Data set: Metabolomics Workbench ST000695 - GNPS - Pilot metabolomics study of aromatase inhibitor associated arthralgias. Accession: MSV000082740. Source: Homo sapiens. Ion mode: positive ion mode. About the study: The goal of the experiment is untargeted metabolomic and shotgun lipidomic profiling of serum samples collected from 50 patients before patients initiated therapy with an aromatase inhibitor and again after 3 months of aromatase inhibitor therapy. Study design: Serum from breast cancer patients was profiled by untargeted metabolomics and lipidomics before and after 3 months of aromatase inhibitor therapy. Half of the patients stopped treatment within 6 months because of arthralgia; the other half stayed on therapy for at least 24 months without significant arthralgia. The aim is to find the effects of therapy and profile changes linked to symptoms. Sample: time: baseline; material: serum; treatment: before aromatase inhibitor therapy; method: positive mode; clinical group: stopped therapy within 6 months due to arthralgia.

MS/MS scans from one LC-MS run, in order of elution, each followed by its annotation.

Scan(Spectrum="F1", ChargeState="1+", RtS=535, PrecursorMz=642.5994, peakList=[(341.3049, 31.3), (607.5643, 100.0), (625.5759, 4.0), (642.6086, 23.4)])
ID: Level 3: DG 18:0_18:0 | C39H76O5 | [M+NH4]+.
Fragment ions: 341.3049: C21H41O3+; 607.5643: C39H75O4+ (H2O + NH3 lost); 625.5759: C39H77O5+ (NH3 lost); 642.6086: C39H80NO5+ precursor

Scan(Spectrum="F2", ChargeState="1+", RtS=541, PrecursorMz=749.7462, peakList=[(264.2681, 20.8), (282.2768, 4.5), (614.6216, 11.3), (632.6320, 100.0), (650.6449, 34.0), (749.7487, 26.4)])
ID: Lipid Cer 48:2;O2 (C48H93NO3, [M+NH4]+); chains and positions are not fixed. (p = 0.91).
Fragment ions: 264.2681: C18H34N+; 632.6320: C42H82NO2+ (C6H15NO lost); 650.6449: C42H84NO3+ (C6H13N lost); 749.7487: C48H97N2O3+ precursor

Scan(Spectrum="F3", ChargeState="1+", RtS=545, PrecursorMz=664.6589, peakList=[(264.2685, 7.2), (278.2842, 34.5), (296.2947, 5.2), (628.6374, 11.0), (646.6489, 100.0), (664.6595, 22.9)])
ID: Ion C43H86NO3+, likely [M+H]+ of C43H85NO3; structure open. Likely class: Sphingolipids. (p = 0.99).
Fragment ions: 264.2685: C18H34N+; 278.2842: C19H36N+; 296.2947: C19H38NO+; 628.6374: C43H82NO+ (2 H2O lost); 646.6489: C43H84NO2+ (H2O lost); 664.6595: C43H86NO3+ precursor

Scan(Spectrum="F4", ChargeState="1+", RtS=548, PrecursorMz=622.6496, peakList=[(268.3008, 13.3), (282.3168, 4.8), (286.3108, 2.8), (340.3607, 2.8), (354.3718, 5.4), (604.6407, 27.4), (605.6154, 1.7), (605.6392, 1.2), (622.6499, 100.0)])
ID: Ion C41H84NO2+, likely [M+H]+ of C41H83NO2; structure open. (p = 0.98).
Candidates for C41H83NO2 [M+H]+, with the chance of each: CCCCCCCCCCCCCCCCCCCCCCC(=O)NC(C)C(O)CCCCCCCCCCCCCCC (in silico): 0.11; something else: 0.89
Fragment ions: 268.3008: C18H38N+; 282.3168: C19H40N+; 286.3108: C18H40NO+; 354.3718: C23H48NO+; 604.6407: C41H82NO+ (H2O lost); 622.6499: C41H84NO2+ precursor

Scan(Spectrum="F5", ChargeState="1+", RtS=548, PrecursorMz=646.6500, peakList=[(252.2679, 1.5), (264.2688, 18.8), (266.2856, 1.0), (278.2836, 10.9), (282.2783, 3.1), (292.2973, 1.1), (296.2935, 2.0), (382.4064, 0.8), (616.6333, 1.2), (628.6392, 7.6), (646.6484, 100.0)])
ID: Composition C43H84NO2+; not identified further. Likely class: Sphingolipids. (p = 0.99).
Fragment ions: 252.2679: C17H34N+; 264.2688: C18H34N+; 266.2856: C18H36N+; 278.2836: C19H36N+; 282.2783: C18H36NO+; 296.2935: C19H38NO+; 382.4064: C25H52NO+; 628.6392: C43H82NO+ (H2O lost); 646.6484: C43H84NO2+ precursor

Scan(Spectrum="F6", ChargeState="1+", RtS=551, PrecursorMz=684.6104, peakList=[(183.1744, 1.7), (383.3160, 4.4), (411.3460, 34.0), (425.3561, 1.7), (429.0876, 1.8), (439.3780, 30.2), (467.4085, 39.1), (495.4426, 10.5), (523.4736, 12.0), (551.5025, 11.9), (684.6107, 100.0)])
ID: Lipid: TG 38:0 (C41H78O6, [M+NH4]+). Only the total of carbons and double bonds is known.
Fragment ions: 183.1744: C12H23O+; 383.3160: C23H43O4+; 411.3460: C25H47O4+; 439.3780: C27H51O4+; 467.4085: C29H55O4+; 495.4426: C31H59O4+ (C10H23NO2 lost); 523.4736: C33H63O4+ (C8H19NO2 lost); 551.5025: C35H67O4+ (C6H15NO2 lost); 684.6107: C41H82NO6+ precursor

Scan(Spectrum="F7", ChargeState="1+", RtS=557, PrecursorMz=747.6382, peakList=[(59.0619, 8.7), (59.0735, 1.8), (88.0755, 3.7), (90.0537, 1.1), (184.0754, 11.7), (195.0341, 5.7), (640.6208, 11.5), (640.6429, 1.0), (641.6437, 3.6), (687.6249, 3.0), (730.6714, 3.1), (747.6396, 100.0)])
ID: sphingomyelin; SM 37:0;O2; C42H87N2O6P; [M+H]+. Sum composition; the individual chains are not resolved.
Fragment ions: 88.0755: C4H10NO+; 184.0754: C12H10NO+; 747.6396: C42H88N2O6P+ precursor

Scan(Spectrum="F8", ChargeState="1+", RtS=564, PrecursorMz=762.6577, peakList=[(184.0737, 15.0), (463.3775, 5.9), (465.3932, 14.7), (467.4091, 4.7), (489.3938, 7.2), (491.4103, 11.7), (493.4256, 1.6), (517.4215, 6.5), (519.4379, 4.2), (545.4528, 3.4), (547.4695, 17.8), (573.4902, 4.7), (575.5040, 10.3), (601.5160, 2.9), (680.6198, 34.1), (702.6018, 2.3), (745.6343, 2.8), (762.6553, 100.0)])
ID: Formula only (level 4): ion C47H88NO6+; adduct uncertain.
Fragment ions: 184.0737: C9H12O4+•; 463.3775: C29H51O4+; 465.3932: C29H53O4+; 467.4091: C29H55O4+; 489.3938: C31H53O4+; 491.4103: C31H55O4+; 493.4256: C31H57O4+; 519.4379: C33H59O4+; 547.4695: C35H63O4+; 573.4902: C37H65O4+ (C10H23NO2 lost); 575.5040: C37H67O4+ (C10H21NO2 lost); 601.5160: C39H69O4+ (C8H19NO2 lost); 680.6198: C42H82NO5+ (C5H6O lost); 702.6018: C44H80NO5+ (C3H8O lost); 745.6343: C47H85O6+ (NH3 lost); 762.6553: C47H88NO6+ precursor

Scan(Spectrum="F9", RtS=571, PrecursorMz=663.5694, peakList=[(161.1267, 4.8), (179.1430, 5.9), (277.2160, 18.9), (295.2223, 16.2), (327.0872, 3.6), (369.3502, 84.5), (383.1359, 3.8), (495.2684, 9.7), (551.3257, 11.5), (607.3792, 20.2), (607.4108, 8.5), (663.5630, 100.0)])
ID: No annotation.

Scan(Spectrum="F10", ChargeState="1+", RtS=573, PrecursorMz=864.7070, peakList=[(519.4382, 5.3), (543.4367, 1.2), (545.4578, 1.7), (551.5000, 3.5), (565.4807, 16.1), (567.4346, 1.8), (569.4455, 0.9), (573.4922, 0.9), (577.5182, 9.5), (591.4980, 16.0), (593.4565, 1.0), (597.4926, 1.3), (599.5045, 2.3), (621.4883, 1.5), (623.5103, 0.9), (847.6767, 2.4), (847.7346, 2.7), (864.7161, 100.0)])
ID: Best ion formula, uncertain: C55H94NO6+.
Fragment ions: 519.4382: C33H59O4+; 545.4578: C35H61O4+; 551.5000: C35H67O4+; 565.4807: C35H65O5+; 577.5182: C37H69O4+; 591.4980: C37H67O5+; 593.4565: C39H61O4+; 597.4926: C39H65O4+; 599.5045: C39H67O4+; 621.4883: C41H65O4+; 847.6767: C55H91O6+ (NH3 lost); 864.7161: C55H94NO6+ precursor

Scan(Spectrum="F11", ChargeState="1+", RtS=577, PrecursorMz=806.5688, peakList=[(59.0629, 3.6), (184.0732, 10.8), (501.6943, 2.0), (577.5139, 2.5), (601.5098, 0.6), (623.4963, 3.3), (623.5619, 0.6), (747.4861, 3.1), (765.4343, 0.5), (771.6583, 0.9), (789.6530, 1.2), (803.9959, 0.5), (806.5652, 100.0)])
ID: PC 38:6, C46H80NO8P, [M+H]+; phosphatidylcholine by its class-specific fragments. Only the total of carbons and double bonds is known.
Fragment ions: 184.0732: C5H15NO4P+; 623.5619: C39H75O5+ (C7H6NO3P lost); 806.5652: C46H81NO8P+ precursor

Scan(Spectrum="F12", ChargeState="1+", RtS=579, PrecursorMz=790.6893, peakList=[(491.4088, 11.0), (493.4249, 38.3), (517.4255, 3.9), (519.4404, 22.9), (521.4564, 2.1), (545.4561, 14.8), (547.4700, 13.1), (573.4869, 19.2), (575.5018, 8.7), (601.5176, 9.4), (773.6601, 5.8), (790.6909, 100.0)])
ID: [M+NH4]+ of TG 46:3, C49H88O6 (rule-based lipid annotation). Only the total of carbons and double bonds is known.
Fragment ions: 491.4088: C31H55O4+; 493.4249: C31H57O4+; 517.4255: C33H57O4+; 519.4404: C33H59O4+; 521.4564: C33H61O4+; 545.4561: C35H61O4+; 547.4700: C35H63O4+; 573.4869: C37H65O4+; 575.5018: C37H67O4+; 601.5176: C39H69O4+ (C10H23NO2 lost); 790.6909: C49H92NO6+ precursor

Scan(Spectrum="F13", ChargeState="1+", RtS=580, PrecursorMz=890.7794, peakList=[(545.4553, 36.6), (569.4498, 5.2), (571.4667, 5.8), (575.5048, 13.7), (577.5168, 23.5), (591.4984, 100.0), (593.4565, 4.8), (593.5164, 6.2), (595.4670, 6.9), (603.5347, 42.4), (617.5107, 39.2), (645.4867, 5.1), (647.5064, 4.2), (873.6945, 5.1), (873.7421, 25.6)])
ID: Composition C55H104NO7+; not identified further. Likely class: Glycerolipids. (p = 0.99).
Fragment ions: 545.4553: C35H61O4+; 575.5048: C37H67O4+; 577.5168: C37H69O4+; 591.4984: C37H67O5+; 593.5164: C37H69O5+; 603.5347: C39H71O4+; 617.5107: C39H69O5+

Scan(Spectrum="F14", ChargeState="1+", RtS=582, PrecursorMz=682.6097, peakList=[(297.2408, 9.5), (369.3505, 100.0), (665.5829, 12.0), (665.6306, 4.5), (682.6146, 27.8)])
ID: Lipid CE 18:2;O (C45H76O3, [M+NH4]+); chains and positions are not fixed. (p = 0.98).
Fragment ions: 297.2408: C18H33O3+; 369.3505: C27H45+; 665.5829: C45H77O3+ (NH3 lost); 682.6146: C45H80NO3+ precursor

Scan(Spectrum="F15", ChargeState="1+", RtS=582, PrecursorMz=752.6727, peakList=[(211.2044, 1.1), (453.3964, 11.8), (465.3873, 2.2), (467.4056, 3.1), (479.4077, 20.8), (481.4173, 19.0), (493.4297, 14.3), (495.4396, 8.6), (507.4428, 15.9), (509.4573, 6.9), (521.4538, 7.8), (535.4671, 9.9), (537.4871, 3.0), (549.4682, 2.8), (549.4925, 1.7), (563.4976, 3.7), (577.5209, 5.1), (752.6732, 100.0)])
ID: Lipid: TG 43:1 (C46H86O6, [M+NH4]+).
Fragment ions: 211.2044: C14H27O+; 453.3964: C28H53O4+; 479.4077: C30H55O4+; 495.4396: C31H59O4+; 507.4428: C32H59O4+; 509.4573: C32H61O4+; 521.4538: C33H61O4+; 537.4871: C34H65O4+; 549.4925: C35H65O4+; 577.5209: C37H69O4+ (C9H21NO2 lost); 752.6732: C46H90NO6+ precursor

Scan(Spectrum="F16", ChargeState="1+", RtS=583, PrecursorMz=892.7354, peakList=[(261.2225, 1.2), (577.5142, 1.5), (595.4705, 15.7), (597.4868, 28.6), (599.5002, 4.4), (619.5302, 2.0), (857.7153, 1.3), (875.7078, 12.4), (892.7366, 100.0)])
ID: Lipid: TG 54:8 (C57H94O6, [M+NH4]+). Sum composition; the individual chains are not resolved.
Fragment ions: 261.2225: C18H29O+; 595.4705: C39H63O4+; 597.4868: C39H65O4+; 599.5002: C39H67O4+; 619.5302: C39H71O5+; 875.7078: C57H95O6+ (NH3 lost); 892.7366: C57H98NO6+ precursor

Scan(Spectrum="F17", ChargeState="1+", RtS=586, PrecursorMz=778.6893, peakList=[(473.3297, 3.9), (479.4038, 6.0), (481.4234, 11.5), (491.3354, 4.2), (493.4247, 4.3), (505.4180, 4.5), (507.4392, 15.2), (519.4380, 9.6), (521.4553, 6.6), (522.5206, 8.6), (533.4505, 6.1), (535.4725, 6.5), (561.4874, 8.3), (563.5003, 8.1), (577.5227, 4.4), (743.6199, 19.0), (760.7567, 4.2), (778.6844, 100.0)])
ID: [M+NH4]+ of TG 45:2, C48H88O6 (rule-based lipid annotation). Sum composition; the individual chains are not resolved.
Fragment ions: 481.4234: C30H57O4+; 493.4247: C31H57O4+; 507.4392: C32H59O4+; 519.4380: C33H59O4+; 521.4553: C33H61O4+; 535.4725: C34H63O4+; 561.4874: C36H65O4+; 563.5003: C36H67O4+; 577.5227: C37H69O4+; 778.6844: C48H92NO6+ precursor

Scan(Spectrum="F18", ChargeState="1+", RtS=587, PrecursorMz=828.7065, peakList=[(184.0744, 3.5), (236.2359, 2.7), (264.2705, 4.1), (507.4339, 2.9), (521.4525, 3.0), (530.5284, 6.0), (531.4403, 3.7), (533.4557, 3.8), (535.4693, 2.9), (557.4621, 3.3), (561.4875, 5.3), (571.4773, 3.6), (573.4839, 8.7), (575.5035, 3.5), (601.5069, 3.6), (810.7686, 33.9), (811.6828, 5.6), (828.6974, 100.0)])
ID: Level 3: TG 49:5 | C52H90O6 | [M+NH4]+. Only the total of carbons and double bonds is known.
Fragment ions: 236.2359: C16H30N+; 264.2705: C18H34N+; 530.5284: C36H68NO+; 531.4403: C34H59O4+; 533.4557: C34H61O4+; 535.4693: C34H63O4+; 561.4875: C36H65O4+; 575.5035: C37H67O4+; 601.5069: C38H67NO4+•; 811.6828: C52H91O6+ (NH3 lost)

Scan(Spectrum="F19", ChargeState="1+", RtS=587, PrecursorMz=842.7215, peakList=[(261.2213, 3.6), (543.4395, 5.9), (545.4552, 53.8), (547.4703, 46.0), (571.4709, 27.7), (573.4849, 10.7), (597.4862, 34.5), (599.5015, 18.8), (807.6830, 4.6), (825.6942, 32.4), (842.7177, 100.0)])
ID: Lipid: TG 50:5 (C53H92O6, [M+NH4]+). Sum composition; the individual chains are not resolved.
Fragment ions: 261.2213: C18H29O+; 543.4395: C35H59O4+; 545.4552: C35H61O4+; 547.4703: C35H63O4+; 571.4709: C37H63O4+; 573.4849: C37H65O4+; 597.4862: C39H65O4+; 599.5015: C39H67O4+; 807.6830: C53H91O5+ (H2O + NH3 lost); 825.6942: C53H93O6+ (NH3 lost); 842.7177: C53H96NO6+ precursor

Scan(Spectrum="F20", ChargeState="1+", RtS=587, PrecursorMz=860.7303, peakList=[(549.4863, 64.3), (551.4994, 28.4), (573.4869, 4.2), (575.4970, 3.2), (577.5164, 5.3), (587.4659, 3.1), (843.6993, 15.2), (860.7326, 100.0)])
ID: Ion C53H98NO7+, likely [M+NH4]+ of C53H94O7; structure open. (p = 0.98).
Fragment ions: 549.4863: C35H65O4+; 573.4869: C37H65O4+; 577.5164: C37H69O4+; 587.4659: C37H63O5+; 860.7326: C53H98NO7+ precursor
